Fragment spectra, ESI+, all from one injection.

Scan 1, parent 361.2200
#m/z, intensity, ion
129.0179, 1.000, C5H5O4+
157.0128, 0.119, C6H5O5+
185.0804, 0.582, C9H13O4+
Annotation: Putatively Tributyl citrate (C18H32O7, [M+H]+): C(CC)COC(=O)C(O)(CC(=O)OCCCC)CC(=O)OCCCC. RT 18.9 min.

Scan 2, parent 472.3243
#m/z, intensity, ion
87.0437, 0.045, C4H7O2+
89.0593, 0.048, 
117.0543, 1.000, C5H9O3+
121.0645, 0.176, C8H9O+
133.0856, 0.048, 
161.0806, 0.096, C7H13O4+
165.0906, 0.197, C10H13O2+
197.1170, 0.059, C11H17O3+
209.1166, 0.098, C12H17O3+
233.1893, 0.169, C16H25O+
277.2155, 0.188, C18H29O2+
315.1794, 0.045, C16H27O6+
472.3204, 0.066, precursor
Annotation: Ion C25H46NO7+, likely [M+NH4]+ of C25H42O7; structure open. RT 19.6 min.
Candidates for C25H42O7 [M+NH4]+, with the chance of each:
  21% COC(=O)COCCOCCOCCOCCOc1ccc(C(C)(C)CC(C)(C)C)cc1 (in silico)
  4% CCCCCCCCc1ccc(OCCOCCOCCOCCOCC(=O)OC)cc1
  75% something else

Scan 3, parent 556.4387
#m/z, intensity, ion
57.0702, 0.043, C4H9+
71.0852, 0.078, C5H11+
85.1008, 0.097, C6H13+
89.0593, 0.438, C4H9O2+
133.0856, 0.349, C6H13O3+
144.0652, 1.000, 
177.1120, 0.077, C8H17O4+
190.0708, 0.075, C7H12NO5+
Annotation: The ion is C28H62NO9+. RT 19.5 min.

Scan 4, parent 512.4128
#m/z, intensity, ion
89.0592, 0.712, C4H9O2+
107.0698, 0.072, C4H11O3+
133.0855, 1.000, C6H13O3+
177.1116, 0.271, C8H17O4+
239.1483, 0.066, C10H23O6+
283.1745, 0.067, C12H27O7+
327.2004, 0.281, C14H31O8+
Annotation: Ion C26H58NO8+, likely [M+NH4]+ of C26H54O8; structure open. Class: Organooxygen compounds. RT 18.9 min.
Candidates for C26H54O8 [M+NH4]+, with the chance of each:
  30% Dodecylheptaglycol, CCCCCCCCCCCCOCCOCCOCCOCCOCCOCCOCCO
  5% CCCCCCCCCCC(C)OCCOCCOCCOCCOCCOCCOCCO (in silico)
  65% something else

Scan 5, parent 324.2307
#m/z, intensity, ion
151.1114, 1.000, C10H15O+
186.1271, 0.051, C13H16N+
324.2310, 0.344, precursor
Annotation: The ion is C22H30NO+. RT 20.8 min.

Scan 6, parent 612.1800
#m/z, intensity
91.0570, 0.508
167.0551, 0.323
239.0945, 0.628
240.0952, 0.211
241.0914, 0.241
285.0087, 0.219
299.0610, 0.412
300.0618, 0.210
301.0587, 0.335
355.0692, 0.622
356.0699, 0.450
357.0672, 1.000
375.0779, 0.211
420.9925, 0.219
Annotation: Unknown. RT 21.5 min.

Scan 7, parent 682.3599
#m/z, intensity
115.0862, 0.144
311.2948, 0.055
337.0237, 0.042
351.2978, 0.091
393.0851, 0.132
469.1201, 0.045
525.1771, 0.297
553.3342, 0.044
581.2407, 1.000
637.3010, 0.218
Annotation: No annotation. RT 20.6 min.

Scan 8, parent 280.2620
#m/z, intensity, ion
81.0694, 0.082, C6H9+
95.0851, 0.128, C7H11+
97.1007, 0.081, C7H13+
109.1007, 0.111, C8H13+
123.1164, 0.106, C9H15+
135.1163, 0.081, C10H15+
137.1324, 0.082, C10H17+
149.1321, 0.075, C11H17+
151.1478, 0.069, C11H19+
165.1631, 0.090, C12H21+
224.1637, 0.068, 
245.2257, 0.466, C18H29+ loss of H2O + NH3
263.2363, 0.649, C18H31O+ loss of NH3
280.2642, 1.000, precursor
Annotation: The ion is C18H34NO+. RT 19.7 min.

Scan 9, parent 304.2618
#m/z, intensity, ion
220.1691, 0.495, C14H22NO+ loss of C6H12
262.2159, 1.000, C17H28NO+ loss of C3H6
304.2625, 0.238, precursor
Annotation: Ion C20H34NO+, likely [M+H]+ of C20H33NO; structure open. RT 19.1 min.
Candidates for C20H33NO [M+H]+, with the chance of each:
  16% CCCCCCCC(=O)Nc1c(C(C)C)cccc1C(C)C (in silico)
  84% something else

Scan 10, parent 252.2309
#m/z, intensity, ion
96.0804, 0.019, C6H10N+
98.0960, 0.045, C6H12N+
114.0910, 0.028, C6H12NO+
126.0910, 0.230, C7H12NO+
224.2367, 0.026, C15H30N+ loss of CO
252.2316, 1.000, precursor
Annotation: The ion is C16H30NO+. RT 19.7 min.
Candidates, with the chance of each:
  6% CCCCCC=CCCCNCCCCCC(=O)O as [M+H-H2O]+ (in silico)
  5% 1-[(E)-dec-1-enyl]azepan-2-one, CCCCCCCCC=CN1CCCCCC1=O as [M+H]+
  89% something else

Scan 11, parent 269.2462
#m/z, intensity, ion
69.0695, 0.351, C5H9+
83.0851, 0.268, C6H11+
95.0851, 0.269, C7H11+
109.1007, 1.000, C8H13+
111.1164, 0.390, C8H15+
123.1164, 0.897, C9H15+
127.1113, 0.327, C8H15O+
135.1165, 0.199, C10H15+
137.1320, 0.566, C10H17+
149.1321, 0.452, 
151.1478, 0.248, C11H19+
163.1478, 0.381, 
191.1790, 0.523, C14H23+ loss of C3H10O2
233.2257, 0.285, C17H29+ loss of 2 H2O
Annotation: Ion C17H33O2+, likely [M+H]+ of C17H32O2; structure open. RT 18.8 min.
Candidates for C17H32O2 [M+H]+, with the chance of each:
  12% CC(O)CC1C(C)(O)CCC2C(C)(C)CCCC21C
  3% CC1CC(C)(C)C2CCC(C)(O)C(CCO)C2(C)C1
  85% something else

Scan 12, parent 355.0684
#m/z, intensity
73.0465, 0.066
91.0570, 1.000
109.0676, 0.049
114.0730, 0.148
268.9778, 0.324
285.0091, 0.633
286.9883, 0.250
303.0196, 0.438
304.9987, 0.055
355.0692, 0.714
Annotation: Not annotated. RT 21.5 min.

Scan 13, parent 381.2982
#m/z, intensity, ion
69.0696, 0.311, C5H9+
81.0695, 0.372, C6H9+
83.0852, 0.451, C6H11+
95.0852, 0.576, C7H11+
97.1008, 0.445, C7H13+
109.1008, 0.415, C8H13+
111.1165, 0.183, C8H15+
121.1008, 0.337, C9H13+
123.1166, 0.201, C9H15+
135.1165, 0.390, C10H15+
149.1322, 0.186, C11H17+
247.2418, 0.228, C18H31+
265.2519, 0.460, C18H33O+
381.2987, 1.000, precursor
Annotation: The ion is C23H41O4+. RT 21.2 min.

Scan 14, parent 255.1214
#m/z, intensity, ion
59.0488, 0.159, C3H7O+
93.0695, 0.046, C7H9+
105.0695, 0.050, C8H9+
117.0542, 1.000, C5H9O3+
121.0644, 0.252, C8H9O+
133.0645, 0.158, C9H9O+
135.0801, 0.087, C9H11O+
149.0958, 0.105, C10H13O+
Annotation: The ion is C13H19O5+. RT 20.2 min.

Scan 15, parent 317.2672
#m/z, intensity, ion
57.0696, 0.233, C4H9+
59.0489, 0.054, C3H7O+
71.0852, 0.489, C5H11+
85.1008, 0.424, C6H13+
103.0386, 0.356, C4H7O3+
117.0543, 1.000, C5H9O3+
135.0649, 0.333, C5H11O4+
299.2017, 0.083, 
Annotation: Ion C18H37O4+, likely [M+H]+ of C18H36O4; structure open. RT 20.5 min.

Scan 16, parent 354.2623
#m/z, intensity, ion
57.0702, 0.066, C4H9+
71.0852, 0.337, C5H11+
85.1008, 0.300, C6H13+
117.0542, 1.000, C5H9O3+
151.0750, 0.357, C9H11O2+
211.0960, 0.318, C11H15O4+
Annotation: The ion is C20H36NO4+. RT 20.3 min.

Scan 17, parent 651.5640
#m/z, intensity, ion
70.0649, 0.142, C4H8N+
115.0863, 1.000, C5H11N2O+
116.0703, 0.075, C5H10NO2+
133.0965, 0.045, C5H13N2O2+
159.0762, 0.053, C6H11N2O3+
263.2342, 0.041, 
351.3003, 0.141, C21H39N2O2+
352.2839, 0.054, C21H38NO3+
359.3051, 0.108, 
369.3101, 0.092, C21H41N2O3+
371.3263, 0.062, C21H43N2O3+
377.3157, 0.236, C23H41N2O2+
378.3006, 0.114, 
395.3259, 0.146, C23H43N2O3+
Annotation: Ion C39H75N2O5+, likely [M+H]+ of C39H74N2O5; structure open. RT 20.7 min.
Candidates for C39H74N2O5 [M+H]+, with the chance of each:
  13% CCCCCCC=CCCCCCCCC(CC(=O)NC(CCCN)C(=O)O)OC(=O)CCCCCCCCCCCCCCC (in silico)
  6% CCCCCCCCC=CC(CCCCCCC(=O)NC(CCCN)C(=O)O)OC(=O)CCCCCCCCCCCCCCC
  81% something else

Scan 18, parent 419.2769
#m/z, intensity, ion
151.0751, 0.099, C9H11O2+
151.1113, 1.000, C10H15O+
179.1062, 0.498, C11H15O2+
207.1373, 0.132, C13H19O2+
211.1323, 0.178, C12H19O3+
235.1322, 0.169, C14H19O3+
369.2411, 0.045, C24H33O3+ loss of CH6O2
387.2521, 0.105, C24H35O4+ loss of CH4O
401.2675, 0.091, C25H37O4+ loss of H2O
419.2719, 0.064, 
Annotation: The ion is C25H39O5+. RT 20.0 min.

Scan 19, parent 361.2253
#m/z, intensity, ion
160.1119, 0.199, C11H14N+
188.1067, 1.000, C12H14NO+
361.2268, 0.497, precursor
Annotation: Ion C24H29N2O+, likely [M+H]+ of C24H28N2O; structure open. RT 19.1 min.
Candidates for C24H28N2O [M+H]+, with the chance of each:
  26% CN1C(=CC2C(=O)C(C)(C)c3ccccc3N2C)C(C)(C)c2ccccc21
  11% CN1C2=CC3(OC2C(C)(C)c2ccccc21)N(C)c1ccccc1C3(C)C
  5% CN(C)c1ccc(C=C2CCCC(=Cc3ccc(N(C)C)cc3)C2=O)cc1
  58% something else

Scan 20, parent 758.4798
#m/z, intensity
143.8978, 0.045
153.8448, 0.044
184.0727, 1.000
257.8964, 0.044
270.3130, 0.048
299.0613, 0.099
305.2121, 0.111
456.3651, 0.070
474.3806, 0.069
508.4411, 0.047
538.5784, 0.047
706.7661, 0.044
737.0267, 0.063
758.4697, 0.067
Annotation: Not annotated. RT 21.1 min.

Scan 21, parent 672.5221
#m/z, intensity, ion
57.0696, 0.072, C4H9+
59.0488, 1.000, C3H7O+
115.1113, 0.353, C7H15O+
117.0906, 0.305, C6H13O2+
173.1532, 0.470, C10H21O2+
Annotation: Ion C34H74NO11+, likely [M+NH4]+ of C34H70O11; structure open. RT 19.9 min.
Candidates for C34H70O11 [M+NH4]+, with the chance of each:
  20% CCCCOC(C)COC(C)COC(C)COC(C)COC(C)COC(C)COC(C)COC(C)COC(C)COC(C)CO
  18% CCCCOCC(C)OCC(C)OCC(C)OCC(C)OCC(C)OCC(C)OCC(C)OCC(C)OCC(C)OCC(C)O (in silico)
  62% something else

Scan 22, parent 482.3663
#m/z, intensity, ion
89.0592, 0.107, C4H9O2+
103.0385, 0.140, C4H7O3+
131.0699, 0.057, C6H11O3+
133.0854, 0.106, C6H13O3+
177.1116, 0.057, C8H17O4+
227.1997, 1.000, C14H27O2+
341.3039, 0.047, C21H41O3+
Annotation: Ion C24H52NO8+, likely [M+NH4]+ of C24H48O8; structure open. RT 19.0 min.
Candidates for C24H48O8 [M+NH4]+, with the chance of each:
  12% CCCCCCCCCCCC(=O)OCCOCCOCCOCCOCCOCCO
  3% CCCCCCCCCCCCOC(=O)COCCOCCOCCOCCOCCO (in silico)
  85% something else

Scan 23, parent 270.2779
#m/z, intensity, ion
57.0695, 0.012, C4H9+
71.0851, 0.031, C5H11+
158.1535, 0.225, C9H20NO+
270.2784, 1.000, precursor
Annotation: Ion C17H36NO+, likely [M+H]+ of C17H35NO; structure open. RT 20.5 min.
Candidates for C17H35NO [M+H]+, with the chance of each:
  28% N,N-bis(2-ethylhexyl)formamide, CCCCC(CC)CN(C=O)CC(CC)CCCC
  6% N,N-dioctylformamide, CCCCCCCCN(C=O)CCCCCCCC
  4% N-octylnonanamide, CCCCCCCCNC(=O)CCCCCCCC
  62% something else

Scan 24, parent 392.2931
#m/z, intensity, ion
280.1691, 0.285, C19H22NO+
336.2316, 0.516, C23H30NO+ loss of C4H8
392.2940, 1.000, precursor
Annotation: Ion C27H38NO+, likely [M+H]+ of C27H37NO; structure open. RT 21.5 min.

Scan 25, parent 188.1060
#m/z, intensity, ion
160.1115, 1.000, C11H14N+ loss of CO
188.1060, 0.208, precursor
Annotation: The ion is C12H14NO+. RT 20.0 min.

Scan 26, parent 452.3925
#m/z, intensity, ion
71.0856, 0.120, C5H11+
85.1010, 0.134, C6H13+
89.0593, 1.000, 
107.0703, 0.101, C4H11O3+
133.0855, 0.867, 
151.0961, 0.120, C6H15O4+
153.0913, 0.127, C9H13O2+
177.1124, 0.140, 
231.1349, 0.061, 
237.1286, 0.059, 
239.1480, 0.228, C10H23O6+
279.1381, 0.267, 
374.0993, 0.058, 
434.3060, 0.137, 
Annotation: Ion C24H54NO6+, likely [M+NH4]+ of C24H50O6; structure open. Class: Organooxygen compounds. RT 20.6 min.
Candidates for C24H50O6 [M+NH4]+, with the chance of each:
  30% CCCCCCCCCCCCCCOCCOCCOCCOCCOCCO
  6% CCCCCCCCCCCCC(C)OCCOCCOCCOCCOCCO (in silico)
  3% CCCCCCCCCCCC(CC)OCCOCCOCCOCCOCCO (in silico)
  61% something else

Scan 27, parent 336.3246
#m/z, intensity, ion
81.0695, 0.120, C6H9+
83.0851, 0.154, C6H11+
95.0850, 0.203, C7H11+
97.1007, 0.150, C7H13+
109.1007, 0.239, C8H13+
111.1165, 0.115, C8H15+
121.1008, 0.098, C9H13+
123.1164, 0.140, C9H15+
135.1167, 0.100, C10H15+
137.1318, 0.104, C10H17+
301.2880, 0.466, C22H37+ loss of H2O + NH3
318.1851, 0.088, 
319.2987, 1.000, C22H39O+ loss of NH3
336.3247, 0.600, precursor
Annotation: The ion is C22H42NO+. RT 21.3 min.

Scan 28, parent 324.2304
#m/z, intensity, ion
151.1115, 0.099, C10H15O+
171.1040, 0.456, C12H13N+•
186.1274, 1.000, C13H16N+
210.0910, 0.058, C14H12NO+
309.1718, 0.126, 
Annotation: The ion is C22H30NO+. RT 21.2 min.

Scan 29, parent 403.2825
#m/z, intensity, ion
151.1115, 1.000, C10H15O+
179.1064, 0.492, C11H15O2+
191.1427, 0.267, C13H19O+
211.1324, 0.199, C12H19O3+
219.1376, 0.202, C14H19O2+
353.2469, 0.059, C24H33O2+ loss of CH6O2
371.2573, 0.185, C24H35O3+ loss of CH4O
385.2734, 0.173, C25H37O3+ loss of H2O
Annotation: The ion is C25H39O4+. RT 21.5 min.

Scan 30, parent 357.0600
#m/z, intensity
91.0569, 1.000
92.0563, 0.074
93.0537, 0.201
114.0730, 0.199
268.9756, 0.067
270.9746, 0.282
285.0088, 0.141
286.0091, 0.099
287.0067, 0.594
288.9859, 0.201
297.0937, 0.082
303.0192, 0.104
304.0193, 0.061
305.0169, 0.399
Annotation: No annotation. RT 20.9 min.

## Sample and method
Source given for the study: environmental samples
Mass spectrometer: LTQ Orbitrap Elite
Run details: extract: solid phase extraction, PPL 200 mg; material: bulk seawater dissolved organic matter
Project: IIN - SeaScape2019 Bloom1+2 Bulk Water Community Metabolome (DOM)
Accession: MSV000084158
